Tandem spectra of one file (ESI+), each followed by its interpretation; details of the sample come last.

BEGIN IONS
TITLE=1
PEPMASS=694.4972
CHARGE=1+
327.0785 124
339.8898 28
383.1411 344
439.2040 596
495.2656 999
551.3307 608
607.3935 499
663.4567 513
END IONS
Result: No confident match or formula. RT 7.6 min.

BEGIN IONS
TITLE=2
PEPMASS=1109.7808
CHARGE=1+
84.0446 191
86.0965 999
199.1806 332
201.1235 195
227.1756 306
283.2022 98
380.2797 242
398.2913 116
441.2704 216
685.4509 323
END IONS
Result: Ion C57H105N8O13+, likely [M+NH4]+ of C57H101N7O13; structure open. (p = 0.93). RT 5.9 min.
Annotated peaks: m/z 84.0446 C4H6NO+; m/z 86.0965 C5H12N+; m/z 199.1806 C11H23N2O+; m/z 201.1235 C9H17N2O3+; m/z 227.1756 C12H23N2O2+; m/z 283.2022 C15H27N2O3+

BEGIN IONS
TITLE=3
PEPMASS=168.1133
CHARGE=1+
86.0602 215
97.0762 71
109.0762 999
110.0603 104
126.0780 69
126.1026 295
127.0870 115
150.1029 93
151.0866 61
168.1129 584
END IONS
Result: Ion C8H14N3O+, likely [M+H]+ of C8H13N3O; structure open. (p = 0.72). RT 7.7 min.
Annotated peaks: m/z 86.0602 C4H8NO+ (C4H6N2 lost); m/z 97.0762 C5H9N2+ (C3H5NO lost); m/z 109.0762 C6H9N2+ (C2H5NO lost); m/z 110.0603 C6H8NO+ (C2H6N2 lost); m/z 126.1026 C6H12N3+ (C2H2O lost); m/z 127.0870 C6H11N2O+ (C2H3N lost); m/z 150.1029 C8H12N3+ (H2O lost); m/z 151.0866 C8H11N2O+ (NH3 lost); m/z 168.1129 precursor

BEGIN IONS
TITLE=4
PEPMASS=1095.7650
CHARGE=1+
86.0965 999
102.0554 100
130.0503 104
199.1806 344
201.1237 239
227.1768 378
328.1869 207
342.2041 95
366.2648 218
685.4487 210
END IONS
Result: Ion C56H103N8O13+, likely [M+NH4]+ of C56H99N7O13; structure open. (p = 0.93). RT 5.8 min.
Annotated peaks: m/z 86.0965 C5H12N+; m/z 102.0554 C4H8NO2+; m/z 130.0503 C5H8NO3+; m/z 199.1806 C11H23N2O+; m/z 201.1237 C9H17N2O3+

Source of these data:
The study covers: Pseudomonas, Bacillus
Acquired on: Q Exactive
This injection: time: 72 hours
Data set: Pseud Bac timecourse
Accession: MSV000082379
